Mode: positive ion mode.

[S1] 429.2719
70.0651 100 C4H8N+; 173.1288 82 C8H17N2O2+; 72.0807 50 C4H10N+; 86.0964 41 C5H12N+;
171.1130 38 C8H15N2O2+; 201.1239 30 C9H17N2O3+; 116.0707 23 C5H10NO2+; 199.1085 23 C9H15N2O3+;
181.0977 19 C9H13N2O2+; 169.1336 18 C9H17N2O+; 231.1704 13 C11H23N2O3+; 229.1563 13 C14H19N3+•;
183.1498 10 C10H19N2O+; 280.1673 9; 197.1296 7; 298.1773 6;
103.0394 6 C4H7O3+; 197.1654 5 C11H21N2O+; 429.2764 4; 328.2249 4
ID: Ion C20H37N4O6+, likely [M+H]+ of C20H36N4O6; structure open. It comes off at 3.6 min.

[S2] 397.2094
70.0651 100 C4H8N+; 229.1547 18 C11H21N2O3+; 183.1492 12 C10H19N2O+
ID: Ion C18H29N4O6+, likely [M+H]+ of C18H28N4O6; structure open. It comes off at 3.5 min.
Candidates for C18H28N4O6 [M+H]+, with the chance of each: 0.11 CCC(C)C(NC(=O)C1CCCN1C(=O)CNC(=O)C1CCC(=O)N1)C(=O)O (in silico); 0.03 CC(C)CC(NC(=O)C1CCCN1C(=O)CNC(=O)C1CCC(=O)N1)C(=O)O (in silico); 0.86 other

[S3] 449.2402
70.0650 100 C4H8N+; 136.0757 80 C8H10NO+; 155.0816 61 C7H11N2O2+; 193.0972 20 C10H13N2O2+;
318.1459 20 C16H20N3O4+; 295.1660 18 C15H23N2O4+; 127.0865 17 C6H11N2O+; 86.0962 6 C5H12N+;
449.2384 5 C22H33N4O6+ (precursor)
ID: Ion C22H33N4O6+, likely [M+H]+ of C22H32N4O6; structure open. It comes off at 3.7 min.
Candidates for C22H32N4O6 [M+H]+, with the chance of each: 0.15 CCC(C)C(NC(=O)CNC(=O)C1CCCN1C(=O)C(N)Cc1ccc(O)cc1)C(=O)O; 0.04 CC(C)CC(NC(=O)CNC(=O)C1CCCN1C(=O)C(N)Cc1ccc(O)cc1)C(=O)O (in silico); 0.81 other

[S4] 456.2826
70.0650 100 C4H8N+; 226.1197 42; 242.1505 30 C11H20N3O3+; 197.1290 28 C10H17N2O2+;
357.2146 27; 169.1336 24 C9H17N2O+; 101.0709 16 C4H9N2O+; 243.1350 16 C11H19N2O4+;
215.1395 16 C10H19N2O3+; 72.0806 16 C4H10N+; 84.0443 13 C4H6NO+; 115.0867 11 C5H11N2O+;
86.0964 10 C5H12N+; 155.0815 10 C7H11N2O2+; 198.1240 10 C9H16N3O2+; 456.2833 7 C21H38N5O6+ (precursor);
260.1620 6; 183.1501 6 C10H19N2O+; 129.1024 6 C6H13N2O+; 211.1441 6 C11H19N2O2+;
354.7497 6; 340.1852 6 C16H26N3O5+
ID: Ion C21H38N5O6+, likely [M+H]+ of C21H37N5O6; structure open. It comes off at 3.6 min.

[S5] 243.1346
86.0963 100 C5H12N+; 84.0443 91 C4H6NO+; 132.1020 21 C6H14NO2+; 70.0650 9 C4H8N+;
197.1288 6 C10H17N2O2+
ID: Composition C11H19N2O4+; not identified further. Class: Carboxylic acids and derivatives. It comes off at 3.6 min.

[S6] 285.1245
70.0649 100 C4H8N+; 114.0547 76 C5H8NO2+; 170.0602 52 C11H8NO+; 130.0650 38 C9H8N+;
144.0807 36 C10H10N+; 172.0757 9 C11H10NO+
ID: Composition C16H17N2O3+; not identified further. It comes off at 3.5 min.
Candidates for C16H18N2O4 [M+H-H2O]+, with the chance of each: 0.13 O=C(O)C1CCCN1C(=O)C(O)Cc1c[nH]c2ccccc12 (in silico); 0.87 other

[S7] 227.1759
126.1278 100 C8H16N+; 86.0963 54 C5H12N+; 86.0600 31 C4H8NO+; 68.0494 22 C4H6N+;
67.0541 16 C5H7+; 95.0855 15 C7H11+; 55.0542 14 C4H7+; 81.0698 12 C6H9+;
70.0650 11 C4H8N+; 69.0698 10 C5H9+; 114.0551 10 C5H8NO2+; 90.9476 9;
93.0699 8 C7H9+; 124.1121 8 C8H14N+; 138.0917 7 C8H12NO+; 55.9344 6;
72.9371 6; 79.0541 6 C6H7+; 107.0851 6 C8H11+; 84.0808 5 C5H10N+;
153.1389 5 C9H17N2+; 181.1345 5 C10H17N2O+
ID: Composition C12H23N2O2+; not identified further. It comes off at 3.6 min.

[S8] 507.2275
245.0961 100; 328.1660 86 C18H22N3O3+; 181.0975 80 C9H13N2O2+; 392.1646 73 C19H26N3O4S+;
263.1394 70 C14H19N2O3+; 120.0809 67 C8H10N+; 116.0707 66 C5H10NO2+; 227.1185 54 C14H15N2O+;
255.1133 52; 70.0652 43 C4H8N+; 254.1291 29 C15H16N3O+; 153.1023 28 C8H13N2O+;
217.1340 26 C13H17N2O+; 217.1013 23; 310.1561 20 C18H20N3O2+; 300.1347 19 C16H18N3O3+;
507.2271 19 C24H35N4O6S+ (precursor); 443.2293 18 C23H31N4O5+; 245.1283 17 C14H17N2O2+; 283.1081 14;
125.0712 11 C6H9N2O+; 300.1718 11
ID: Ion C24H35N4O6S+, likely [M+H]+ of C24H34N4O6S; structure open. Class: Polypeptides. It comes off at 3.7 min.
Candidates for C24H34N4O6S [M+H]+, with the chance of each: 0.11 CS(=O)CCC(N)C(=O)N1CCCC1C(=O)NC(Cc1ccccc1)C(=O)N1CCCC1C(=O)O (in silico); 0.89 other

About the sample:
Species: Burkholderia
MS platform: Orbitrap ID-X
Sample: method: Orbitrap ID-X LC-MS/MS; extract: butanol; medium: M20
Data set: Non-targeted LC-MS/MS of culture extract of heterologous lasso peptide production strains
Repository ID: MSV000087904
